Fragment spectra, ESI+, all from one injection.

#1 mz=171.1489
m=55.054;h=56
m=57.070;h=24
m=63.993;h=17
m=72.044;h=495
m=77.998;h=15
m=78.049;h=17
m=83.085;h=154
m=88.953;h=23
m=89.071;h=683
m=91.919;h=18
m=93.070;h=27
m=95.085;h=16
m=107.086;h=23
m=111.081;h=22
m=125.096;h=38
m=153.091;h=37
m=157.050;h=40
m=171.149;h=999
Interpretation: Ion C9H19N2O+, likely [M+H]+ of C9H18N2O; structure open. Confidence 0.91. It comes off at 10.2 min.
Structure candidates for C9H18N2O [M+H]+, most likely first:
  3-Cyclohexyl-1,1-dimethylurea, CN(C)C(=O)NC1CCCCC1 (24%)
  none of these (76%)
Assigned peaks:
  55.054 C4H7+
  72.044 C3H6NO+ (loss of C6H13N)
  83.085 C6H11+ (loss of C3H8N2O)
  89.071 C3H9N2O+ (loss of C6H10)
  125.096 C8H13O+ (loss of CH6N2)
  171.149 C9H19N2O+ (precursor)

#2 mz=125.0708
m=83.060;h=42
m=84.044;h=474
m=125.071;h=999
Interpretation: Ion formula C6H9N2O+; adduct and structure open. Confidence 1.00. It comes off at 10.4 min.
Assigned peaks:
  83.060 C4H7N2+ (loss of C2H2O)
  84.044 C4H6NO+ (loss of C2H3N)
  125.071 C6H9N2O+ (precursor)

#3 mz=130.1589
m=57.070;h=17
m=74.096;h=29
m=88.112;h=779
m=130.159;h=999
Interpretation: Ion formula C8H20N+; adduct and structure open. Likely class: Organonitrogen compounds. Confidence 1.00. It comes off at 9.5 min.
Assigned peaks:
  88.112 C5H14N+ (loss of C3H6)
  130.159 C8H20N+ (precursor)

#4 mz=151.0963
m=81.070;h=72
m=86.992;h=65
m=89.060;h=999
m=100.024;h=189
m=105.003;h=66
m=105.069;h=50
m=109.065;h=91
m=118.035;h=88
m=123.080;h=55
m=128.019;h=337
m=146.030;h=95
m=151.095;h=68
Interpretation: Ion C6H15O4+, likely [M+H]+ of C6H14O4; structure open. Confidence 0.98. It comes off at 10.2 min.
Structure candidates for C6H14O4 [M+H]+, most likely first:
  Triethylene glycol, OCCOCCOCCO (58%)
  none of these (42%)
Assigned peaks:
  89.060 C4H9O2+ (loss of C2H6O2)
  151.095 C6H15O4+ (precursor)

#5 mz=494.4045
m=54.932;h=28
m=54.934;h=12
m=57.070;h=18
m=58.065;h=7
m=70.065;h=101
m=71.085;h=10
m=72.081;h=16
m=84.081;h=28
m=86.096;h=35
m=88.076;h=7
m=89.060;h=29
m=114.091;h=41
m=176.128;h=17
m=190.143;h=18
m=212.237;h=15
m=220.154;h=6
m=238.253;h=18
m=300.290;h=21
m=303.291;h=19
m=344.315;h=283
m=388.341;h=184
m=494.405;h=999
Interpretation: Ion C26H56NO7+, likely [M+H]+ of C26H55NO7; structure open. Confidence 0.94. It comes off at 10.7 min.
Structure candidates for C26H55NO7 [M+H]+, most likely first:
  CCCCCCCCCCCCN(CCOCCOCCO)CCOCCOCCOCCO (in silico) (22%)
  none of these (78%)
Assigned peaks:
  57.070 C4H9+
  70.065 C4H8N+
  72.081 C4H10N+
  84.081 C5H10N+
  86.096 C5H12N+
  114.091 C6H12NO+
  176.128 C8H18NO3+
  190.143 C9H20NO3+
  212.237 C14H30N+
  238.253 C16H32N+
  300.290 C18H38NO2+
  344.315 C20H42NO3+
  388.341 C22H46NO4+
  494.405 C26H56NO7+ (precursor)

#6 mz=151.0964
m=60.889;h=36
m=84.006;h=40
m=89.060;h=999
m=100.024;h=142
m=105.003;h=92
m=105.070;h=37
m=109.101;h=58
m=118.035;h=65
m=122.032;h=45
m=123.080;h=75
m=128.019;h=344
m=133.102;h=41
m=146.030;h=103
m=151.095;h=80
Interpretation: Ion C6H15O4+, likely [M+H]+ of C6H14O4; structure open. Likely class: Organooxygen compounds. Confidence 0.96. It comes off at 9.5 min.
Structure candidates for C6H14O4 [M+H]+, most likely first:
  Triethylene glycol, OCCOCCOCCO (57%)
  none of these (43%)
Assigned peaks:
  89.060 C4H9O2+ (loss of C2H6O2)
  151.095 C6H15O4+ (precursor)

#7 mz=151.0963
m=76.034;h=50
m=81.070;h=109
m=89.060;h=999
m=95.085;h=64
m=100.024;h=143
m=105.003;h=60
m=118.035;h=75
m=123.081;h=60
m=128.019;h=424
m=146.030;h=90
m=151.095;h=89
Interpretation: Ion C6H15O4+, likely [M+H]+ of C6H14O4; structure open. Likely class: Organooxygen compounds. Confidence 0.97. It comes off at 10.4 min.
Structure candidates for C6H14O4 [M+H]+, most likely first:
  Triethylene glycol, OCCOCCOCCO (58%)
  none of these (42%)
Assigned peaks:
  89.060 C4H9O2+ (loss of C2H6O2)
  151.095 C6H15O4+ (precursor)

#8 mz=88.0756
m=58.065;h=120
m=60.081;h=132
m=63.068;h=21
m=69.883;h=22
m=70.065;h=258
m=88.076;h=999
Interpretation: Ion formula C4H10NO+; adduct and structure open. Confidence 1.00. It comes off at 10.6 min.
Assigned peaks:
  58.065 C3H8N+ (loss of CH2O)
  60.081 C3H10N+ (loss of CO)
  70.065 C4H8N+ (loss of H2O)
  88.076 C4H10NO+ (precursor)

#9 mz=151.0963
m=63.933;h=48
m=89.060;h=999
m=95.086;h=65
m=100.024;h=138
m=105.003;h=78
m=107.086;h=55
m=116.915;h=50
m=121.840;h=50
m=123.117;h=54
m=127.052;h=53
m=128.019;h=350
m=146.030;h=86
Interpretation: Ion C6H15O4+, likely [M+H]+ of C6H14O4; structure open. Likely class: Organooxygen compounds. Confidence 0.96. It comes off at 10.6 min.
Structure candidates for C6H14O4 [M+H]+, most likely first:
  Triethylene glycol, OCCOCCOCCO (57%)
  none of these (43%)
Assigned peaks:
  89.060 C4H9O2+ (loss of C2H6O2)

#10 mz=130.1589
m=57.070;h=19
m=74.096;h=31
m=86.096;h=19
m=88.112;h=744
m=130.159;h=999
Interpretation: Ion formula C8H20N+; adduct and structure open. Likely class: Organonitrogen compounds. Confidence 1.00. It comes off at 9.7 min.
Assigned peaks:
  74.096 C4H12N+ (loss of C4H8)
  88.112 C5H14N+ (loss of C3H6)
  130.159 C8H20N+ (precursor)

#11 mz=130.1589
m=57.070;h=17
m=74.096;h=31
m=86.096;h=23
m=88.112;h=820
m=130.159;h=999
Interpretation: Ion formula C8H20N+; adduct and structure open. Likely class: Organonitrogen compounds. Confidence 1.00. It comes off at 10.2 min.
Assigned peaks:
  88.112 C5H14N+ (loss of C3H6)
  130.159 C8H20N+ (precursor)

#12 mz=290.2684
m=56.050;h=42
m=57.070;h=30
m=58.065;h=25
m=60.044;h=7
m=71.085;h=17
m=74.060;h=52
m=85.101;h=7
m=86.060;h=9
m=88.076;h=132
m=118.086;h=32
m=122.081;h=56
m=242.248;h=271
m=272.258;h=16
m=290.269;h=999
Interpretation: Ion formula C16H36NO3+; adduct and structure open. Confidence 0.99. It comes off at 10.8 min.
Assigned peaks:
  56.050 C3H6N+
  57.070 C4H9+
  58.065 C3H8N+
  71.085 C5H11+
  74.060 C3H8NO+
  88.076 C4H10NO+
  118.086 C5H12NO2+
  122.081 C4H12NO3+
  242.248 C15H32NO+ (loss of CH4O2)
  272.258 C16H34NO2+ (loss of H2O)
  290.269 C16H36NO3+ (precursor)

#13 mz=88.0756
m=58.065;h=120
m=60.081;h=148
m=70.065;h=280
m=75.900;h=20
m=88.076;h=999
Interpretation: Ion C4H10NO+, likely [M+H]+ of C4H9NO; structure open. Confidence 0.98. It comes off at 9.8 min.
Structure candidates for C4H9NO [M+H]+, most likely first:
  Morpholine, C1COCCN1 (34%)
  (1-methylaziridin-2-yl)methanol, CN1CC1CO (10%)
  3,3-dimethylaziridin-2-ol, CC1(C)NC1O (9%)
  (cyclopropylamino)methanol, OCNC1CC1 (4%)
  none of these (43%)
Assigned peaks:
  58.065 C3H8N+ (loss of CH2O)
  60.081 C3H10N+ (loss of CO)
  70.065 C4H8N+ (loss of H2O)
  88.076 C4H10NO+ (precursor)

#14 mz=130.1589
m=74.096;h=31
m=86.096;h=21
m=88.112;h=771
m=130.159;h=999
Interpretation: Ion formula C8H20N+; adduct and structure open. Confidence 1.00. It comes off at 10.6 min.
Assigned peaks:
  74.096 C4H12N+ (loss of C4H8)
  88.112 C5H14N+ (loss of C3H6)
  130.159 C8H20N+ (precursor)

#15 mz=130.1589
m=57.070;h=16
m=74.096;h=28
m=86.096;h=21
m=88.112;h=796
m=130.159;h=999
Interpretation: Ion formula C8H20N+; adduct and structure open. Confidence 1.00. It comes off at 10.4 min.
Assigned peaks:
  88.112 C5H14N+ (loss of C3H6)
  130.159 C8H20N+ (precursor)

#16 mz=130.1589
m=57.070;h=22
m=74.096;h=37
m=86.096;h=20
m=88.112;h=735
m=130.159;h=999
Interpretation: Ion formula C8H20N+; adduct and structure open. Likely class: Organonitrogen compounds. Confidence 1.00. It comes off at 10.1 min.
Assigned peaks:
  74.096 C4H12N+ (loss of C4H8)
  88.112 C5H14N+ (loss of C3H6)
  130.159 C8H20N+ (precursor)

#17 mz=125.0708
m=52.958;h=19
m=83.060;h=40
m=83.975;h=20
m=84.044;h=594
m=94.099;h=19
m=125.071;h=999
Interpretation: Ion formula C6H9N2O+; adduct and structure open. Confidence 0.99. It comes off at 10.2 min.
Assigned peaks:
  83.060 C4H7N2+ (loss of C2H2O)
  84.044 C4H6NO+ (loss of C2H3N)
  125.071 C6H9N2O+ (precursor)

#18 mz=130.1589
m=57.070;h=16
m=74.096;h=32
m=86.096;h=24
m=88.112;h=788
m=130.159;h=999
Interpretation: Ion formula C8H20N+; adduct and structure open. Confidence 1.00. It comes off at 9.9 min.
Assigned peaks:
  74.096 C4H12N+ (loss of C4H8)
  88.112 C5H14N+ (loss of C3H6)
  130.159 C8H20N+ (precursor)

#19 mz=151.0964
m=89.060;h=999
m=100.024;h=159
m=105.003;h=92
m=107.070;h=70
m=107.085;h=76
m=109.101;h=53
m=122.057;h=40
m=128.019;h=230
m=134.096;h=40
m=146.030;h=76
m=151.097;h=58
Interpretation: Ion C6H15O4+, likely [M+H]+ of C6H14O4; structure open. Confidence 0.97. It comes off at 9.7 min.
Structure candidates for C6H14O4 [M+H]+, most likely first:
  Triethylene glycol, OCCOCCOCCO (58%)
  none of these (42%)
Assigned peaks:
  89.060 C4H9O2+ (loss of C2H6O2)
  107.070 C4H11O3+ (loss of C2H4O)
  151.097 C6H15O4+ (precursor)

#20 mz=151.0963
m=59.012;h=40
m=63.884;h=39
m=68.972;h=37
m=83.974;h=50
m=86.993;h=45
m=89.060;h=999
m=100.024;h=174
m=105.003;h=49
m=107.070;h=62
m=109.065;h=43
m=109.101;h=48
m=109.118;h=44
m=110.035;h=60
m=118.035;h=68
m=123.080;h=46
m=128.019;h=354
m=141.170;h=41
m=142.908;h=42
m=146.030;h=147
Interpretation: Ion C6H15O4+, likely [M+H]+ of C6H14O4; structure open. Confidence 0.96. It comes off at 10.1 min.
Structure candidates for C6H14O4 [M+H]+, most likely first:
  Triethylene glycol, OCCOCCOCCO (57%)
  none of these (43%)
Assigned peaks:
  59.012 C2H3O2+ (loss of C4H12O2)
  89.060 C4H9O2+ (loss of C2H6O2)
  107.070 C4H11O3+ (loss of C2H4O)

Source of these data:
Organism or sample type: Komagataella phaffii
Mass spectrometer: Q Exactive HF
Preparation in this study: Acquity HSS T3 reverse phase column (2.1 x 150 mm, 1.8 um); A: water 0.1% formic acid, B: 95% acetonitrile; Q Exactive HF, DDA, positive mode.
Method: reverse phase, positive mode, DDA, Q Exactive HF
Project: Komagataella phaffii metabolites RP ACN
